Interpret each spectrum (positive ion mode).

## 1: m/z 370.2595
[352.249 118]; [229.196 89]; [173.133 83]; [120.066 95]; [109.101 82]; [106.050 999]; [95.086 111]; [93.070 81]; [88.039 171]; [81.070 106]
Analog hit: FA 18:2 amide of serine | [M+H]+ | delta +1.9793 | +O -CH2. So [M+H]+ of C20H35NO5. The link is tentative. Elutes at 3.5 min.
Peak assignments: m/z 352.249 C20H34NO4+; m/z 109.101 C8H13+; m/z 106.050 C3H8NO3+; m/z 95.086 C7H11+; m/z 93.070 C7H9+; m/z 88.039 C3H6NO2+; m/z 81.070 C6H9+

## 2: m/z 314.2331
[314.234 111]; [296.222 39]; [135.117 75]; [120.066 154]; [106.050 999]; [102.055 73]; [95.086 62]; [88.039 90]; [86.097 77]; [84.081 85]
The ion is C17H32NO4+. Class: Carboxylic acids and derivatives. Estimated probability 1.00. Elutes at 3.7 min.
Peak assignments: m/z 314.234 C17H32NO4+ precursor; m/z 135.117 C10H15+; m/z 120.066 C4H10NO3+; m/z 106.050 C3H8NO3+; m/z 102.055 C4H8NO2+; m/z 95.086 C7H11+; m/z 88.039 C3H6NO2+; m/z 86.097 C5H12N+; m/z 84.081 C5H10N+

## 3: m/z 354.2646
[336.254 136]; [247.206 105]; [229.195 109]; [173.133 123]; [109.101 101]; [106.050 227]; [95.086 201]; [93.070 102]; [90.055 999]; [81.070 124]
The ion is C20H36NO4+. Class: Carboxylic acids and derivatives. Estimated probability 1.00. Elutes at 3.8 min.
Peak assignments: m/z 336.254 C20H34NO3+; m/z 247.206 C17H27O+; m/z 229.195 C17H25+; m/z 173.133 C13H17+; m/z 109.101 C8H13+; m/z 106.050 C3H8NO3+; m/z 95.086 C7H11+; m/z 93.070 C7H9+; m/z 90.055 C3H8NO2+; m/z 81.070 C6H9+

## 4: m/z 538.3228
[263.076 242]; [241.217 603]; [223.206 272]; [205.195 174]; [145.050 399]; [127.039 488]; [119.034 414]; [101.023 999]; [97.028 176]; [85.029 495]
Likely formula C25H44O11 ([M+NH4]+, ion C25H48NO11+). Estimated probability 0.99. Elutes at 4.2 min.
Peak assignments: m/z 263.076 C10H15O8+; m/z 241.217 C15H29O2+; m/z 223.206 C15H27O+; m/z 205.195 C15H25+; m/z 145.050 C6H9O4+; m/z 127.039 C6H7O3+; m/z 119.034 C4H7O4+; m/z 101.023 C4H5O3+; m/z 97.028 C5H5O2+; m/z 85.029 C4H5O2+

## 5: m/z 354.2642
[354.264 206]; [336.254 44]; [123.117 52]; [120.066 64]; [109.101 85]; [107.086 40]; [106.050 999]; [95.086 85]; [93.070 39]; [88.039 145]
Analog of FA 19:1 amide of serine; mass difference -30.0470, -C2H6. Ion C20H36NO4+, neutral C20H35NO4. The link is tentative. Elutes at 4.3 min.
Peak assignments: m/z 354.264 C20H36NO4+ precursor; m/z 336.254 C20H34NO3+; m/z 123.117 C9H15+; m/z 109.101 C8H13+; m/z 107.086 C8H11+; m/z 106.050 C3H8NO3+; m/z 95.086 C7H11+; m/z 93.070 C7H9+; m/z 88.039 C3H6NO2+

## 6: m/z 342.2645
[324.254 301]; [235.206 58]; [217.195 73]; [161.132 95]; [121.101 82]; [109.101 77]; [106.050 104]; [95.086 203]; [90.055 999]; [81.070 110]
The ion is C19H36NO4+. Estimated probability 1.00. Elutes at 4.6 min.
Peak assignments: m/z 324.254 C19H34NO3+; m/z 235.206 C16H27O+; m/z 217.195 C16H25+; m/z 161.132 C12H17+; m/z 121.101 C9H13+; m/z 109.101 C8H13+; m/z 106.050 C3H8NO3+; m/z 95.086 C7H11+; m/z 90.055 C3H8NO2+; m/z 81.070 C6H9+

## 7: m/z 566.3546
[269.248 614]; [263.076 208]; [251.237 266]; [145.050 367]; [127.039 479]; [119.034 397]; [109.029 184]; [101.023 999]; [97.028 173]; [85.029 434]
Likely formula C27H48O11 ([M+NH4]+, ion C27H52NO11+). Class: Saccharolipids. Estimated probability 0.99. Elutes at 4.6 min.
Peak assignments: m/z 269.248 C17H33O2+; m/z 263.076 C10H15O8+; m/z 251.237 C17H31O+; m/z 145.050 C6H9O4+; m/z 127.039 C6H7O3+; m/z 119.034 C4H7O4+; m/z 109.029 C6H5O2+; m/z 101.023 C4H5O3+; m/z 97.028 C5H5O2+; m/z 85.029 C4H5O2+

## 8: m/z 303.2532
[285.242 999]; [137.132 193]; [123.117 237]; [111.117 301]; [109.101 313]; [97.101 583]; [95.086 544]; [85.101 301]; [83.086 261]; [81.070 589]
Tentative: MG 14:0 (C17H34O4, [M+H]+). Belongs to monoacylglycerol. Elutes at 4.7 min.
Peak assignments: m/z 285.242 C17H33O3+; m/z 137.132 C10H17+; m/z 123.117 C9H15+; m/z 111.117 C8H15+; m/z 109.101 C8H13+; m/z 97.101 C7H13+; m/z 95.086 C7H11+; m/z 85.101 C6H13+; m/z 83.086 C6H11+; m/z 81.070 C6H9+

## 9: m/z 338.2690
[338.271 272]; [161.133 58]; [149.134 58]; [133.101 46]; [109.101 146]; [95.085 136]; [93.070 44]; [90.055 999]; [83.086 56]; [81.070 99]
The ion is C20H36NO3+. Class: Carboxylic acids and derivatives. Estimated probability 0.99. Elutes at 4.7 min.
Peak assignments: m/z 338.271 C20H36NO3+ precursor; m/z 161.133 C12H17+; m/z 149.134 C11H17+; m/z 133.101 C10H13+; m/z 109.101 C8H13+; m/z 95.085 C7H11+; m/z 93.070 C7H9+; m/z 90.055 C3H8NO2+; m/z 83.086 C6H11+; m/z 81.070 C6H9+

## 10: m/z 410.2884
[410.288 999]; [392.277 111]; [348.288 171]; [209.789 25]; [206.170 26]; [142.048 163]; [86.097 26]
Likely formula C21H41NO5 ([M+Na]+, ion C21H41NNaO5+). Class: Carboxylic acids and derivatives. Estimated probability 0.98. Elutes at 4.8 min.
Peak assignments: m/z 410.288 C21H41NNaO5+ precursor; m/z 392.277 C21H39NNaO4+; m/z 348.288 C20H39NNaO2+; m/z 142.048 C4H9NNaO3+; m/z 86.097 C5H12N+
Possible structures for C21H41NO5 [M+Na]+ (probability): 15% CCCCCCCCCCCCCCC(O)CC(=O)NC(C(=O)O)C(C)O (in silico); 85% not listed

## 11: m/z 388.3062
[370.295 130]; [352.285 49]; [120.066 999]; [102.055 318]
Likely formula C21H41NO5 ([M+H]+, ion C21H42NO5+). Class: Carboxylic acids and derivatives. Estimated probability 1.00. Elutes at 4.8 min.
Peak assignments: m/z 370.295 C21H40NO4+; m/z 352.285 C21H38NO3+; m/z 120.066 C4H10NO3+; m/z 102.055 C4H8NO2+

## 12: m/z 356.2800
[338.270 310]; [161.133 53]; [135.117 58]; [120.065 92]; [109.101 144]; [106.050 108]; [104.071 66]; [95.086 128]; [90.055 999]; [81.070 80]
Likely formula C20H37NO4 ([M+H]+, ion C20H38NO4+). Class: Carboxylic acids and derivatives. Estimated probability 0.97. Elutes at 4.8 min.
Peak assignments: m/z 338.270 C20H36NO3+; m/z 161.133 C12H17+; m/z 135.117 C10H15+; m/z 120.065 C4H10NO3+; m/z 109.101 C8H13+; m/z 106.050 C3H8NO3+; m/z 104.071 C4H10NO2+; m/z 95.086 C7H11+; m/z 90.055 C3H8NO2+; m/z 81.070 C6H9+

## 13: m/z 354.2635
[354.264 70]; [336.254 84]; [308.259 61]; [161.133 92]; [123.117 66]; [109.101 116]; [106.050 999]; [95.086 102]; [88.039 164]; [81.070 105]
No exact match. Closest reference: FA 19:2 amide of serine ([M+H]+ 382.2952), shifted by -28.0313 (-C2H4). That gives C20H35NO4 ([M+H]+). Suggests C2H4 fewer (chain two carbons shorter). The link is tentative. Elutes at 4.8 min.
Peak assignments: m/z 354.264 C20H36NO4+ precursor; m/z 336.254 C20H34NO3+; m/z 161.133 C12H17+; m/z 123.117 C9H15+; m/z 109.101 C8H13+; m/z 106.050 C3H8NO3+; m/z 95.086 C7H11+; m/z 88.039 C3H6NO2+; m/z 81.070 C6H9+

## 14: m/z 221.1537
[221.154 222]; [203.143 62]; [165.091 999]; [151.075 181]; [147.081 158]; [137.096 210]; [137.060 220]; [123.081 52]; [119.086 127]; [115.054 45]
The ion is C14H21O2+. Estimated probability 1.00. Elutes at 5.1 min.
Peak assignments: m/z 221.154 C14H21O2+ precursor; m/z 203.143 C14H19O+; m/z 165.091 C10H13O2+; m/z 151.075 C9H11O2+; m/z 147.081 C10H11O+; m/z 137.096 C9H13O+; m/z 137.060 C8H9O2+; m/z 123.081 C8H11O+; m/z 119.086 C9H11+; m/z 115.054 C9H7+

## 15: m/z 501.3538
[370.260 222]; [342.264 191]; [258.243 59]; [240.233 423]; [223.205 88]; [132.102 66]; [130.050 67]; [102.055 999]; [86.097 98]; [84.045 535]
Likely formula C26H48N2O7 ([M+H]+, ion C26H49N2O7+). Class: Carboxylic acids and derivatives. Estimated probability 1.00. Elutes at 5.2 min.
Peak assignments: m/z 370.260 C20H36NO5+; m/z 342.264 C19H36NO4+; m/z 258.243 C15H32NO2+; m/z 240.233 C15H30NO+; m/z 223.205 C15H27O+; m/z 132.102 C6H14NO2+; m/z 130.050 C5H8NO3+; m/z 102.055 C4H8NO2+; m/z 86.097 C5H12N+; m/z 84.045 C4H6NO+

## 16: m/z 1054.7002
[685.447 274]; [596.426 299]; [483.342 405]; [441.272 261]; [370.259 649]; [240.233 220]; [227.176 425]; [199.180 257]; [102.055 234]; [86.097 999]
The ion is C53H96N7O14+. Class: Carboxylic acids and derivatives. Estimated probability 0.95. Elutes at 5.5 min.
Peak assignments: m/z 240.233 C15H30NO+; m/z 227.176 C12H23N2O2+; m/z 199.180 C11H23N2O+; m/z 102.055 C4H8NO2+; m/z 86.097 C5H12N+

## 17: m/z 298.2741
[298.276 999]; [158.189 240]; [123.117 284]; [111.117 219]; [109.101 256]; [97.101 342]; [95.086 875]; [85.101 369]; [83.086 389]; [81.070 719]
The ion is C18H36NO2+. Estimated probability 0.99. Elutes at 5.5 min.
Peak assignments: m/z 298.276 C18H36NO2+ precursor; m/z 123.117 C9H15+; m/z 111.117 C8H15+; m/z 109.101 C8H13+; m/z 97.101 C7H13+; m/z 95.086 C7H11+; m/z 85.101 C6H13+; m/z 83.086 C6H11+; m/z 81.070 C6H9+
Possible structures for C18H35NO2 [M+H]+ (probability): 22% N-(2-oxoethyl)hexadecanamide, CCCCCCCCCCCCCCCC(=O)NCC=O; 78% not listed

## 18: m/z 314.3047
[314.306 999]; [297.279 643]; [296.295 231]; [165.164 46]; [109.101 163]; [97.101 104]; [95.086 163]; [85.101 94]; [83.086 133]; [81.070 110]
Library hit: Heptadecanoyl Ethanolamide; C19H39NO2; [M+H]+; CCCCCCCCCCCCCCCCC(=O)NCCO. In shorthand, NAE 17:0. The spectrum does not place double bonds or branches. Class: Organic nitrogen compounds > Organonitrogen compounds. Elutes at 5.6 min.
Peak assignments: m/z 314.306 C19H40NO2+ precursor; m/z 297.279 C19H37O2+; m/z 296.295 C19H38NO+; m/z 109.101 C8H13+; m/z 97.101 C7H13+; m/z 95.086 C7H11+; m/z 85.101 C6H13+; m/z 83.086 C6H11+; m/z 81.070 C6H9+

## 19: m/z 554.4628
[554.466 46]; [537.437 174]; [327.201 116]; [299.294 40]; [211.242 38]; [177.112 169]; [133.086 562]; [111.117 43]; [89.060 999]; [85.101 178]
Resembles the [M+NH4]+ spectrum of Polidocanol (CCCCCCCCCCCCOCCOCCOCCOCCOCCOCCOCCOCCOCCO, m/z 600.4681); the precursor differs by -CH2O2. Ion C29H64NO8+, neutral C29H60O8. Treat the relationship as a lead only. Elutes at 5.8 min.
Peak assignments: m/z 554.466 C29H64NO8+ precursor; m/z 537.437 C29H61O8+; m/z 327.201 C14H31O8+; m/z 211.242 C15H31+; m/z 111.117 C8H15+; m/z 85.101 C6H13+

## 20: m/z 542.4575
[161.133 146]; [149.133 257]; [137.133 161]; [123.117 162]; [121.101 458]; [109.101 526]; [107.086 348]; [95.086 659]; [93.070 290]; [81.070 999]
The ion is C35H60NO3+. Class: Prenol lipids. Estimated probability 0.95. Elutes at 6.3 min.
Peak assignments: m/z 161.133 C12H17+; m/z 149.133 C11H17+; m/z 137.133 C10H17+; m/z 123.117 C9H15+; m/z 121.101 C9H13+; m/z 109.101 C8H13+; m/z 107.086 C8H11+; m/z 95.086 C7H11+; m/z 93.070 C7H9+; m/z 81.070 C6H9+

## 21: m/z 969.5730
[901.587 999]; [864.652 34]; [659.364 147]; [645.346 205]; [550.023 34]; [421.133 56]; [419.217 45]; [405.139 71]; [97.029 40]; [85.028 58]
No confident match or formula. Elutes at 6.6 min.

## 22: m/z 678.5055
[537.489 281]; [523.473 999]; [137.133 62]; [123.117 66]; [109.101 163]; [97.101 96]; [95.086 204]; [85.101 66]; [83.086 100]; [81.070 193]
The ion is C36H73NO8P+. Class: Glycerophospholipids. Estimated probability 0.99. Elutes at 6.7 min.
Peak assignments: m/z 537.489 C34H65O4+; m/z 523.473 C33H63O4+; m/z 137.133 C10H17+; m/z 123.117 C9H15+; m/z 109.101 C8H13+; m/z 97.101 C7H13+; m/z 95.086 C7H11+; m/z 85.101 C6H13+; m/z 83.086 C6H11+; m/z 81.070 C6H9+

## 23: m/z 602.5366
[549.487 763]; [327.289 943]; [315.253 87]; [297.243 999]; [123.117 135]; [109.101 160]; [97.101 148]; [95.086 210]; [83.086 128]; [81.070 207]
Best ion formula, uncertain: C35H72NO6+. Estimated probability 0.61. Elutes at 6.7 min.
Peak assignments: m/z 549.487 C35H65O4+; m/z 327.289 C20H39O3+; m/z 315.253 C18H35O4+; m/z 297.243 C18H33O3+; m/z 123.117 C9H15+; m/z 109.101 C8H13+; m/z 97.101 C7H13+; m/z 95.086 C7H11+; m/z 83.086 C6H11+; m/z 81.070 C6H9+

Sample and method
Organism: Bacillus subtilis
Mass spectrometer: Q Exactive
Study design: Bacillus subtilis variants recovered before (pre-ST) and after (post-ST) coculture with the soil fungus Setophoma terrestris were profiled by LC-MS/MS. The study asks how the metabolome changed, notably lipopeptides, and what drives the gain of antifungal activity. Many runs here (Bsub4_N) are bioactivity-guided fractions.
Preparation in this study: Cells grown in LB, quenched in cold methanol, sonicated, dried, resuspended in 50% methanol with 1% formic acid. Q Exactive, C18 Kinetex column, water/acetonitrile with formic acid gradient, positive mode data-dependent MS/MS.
Title: Bacillus-Fungus interaction IV
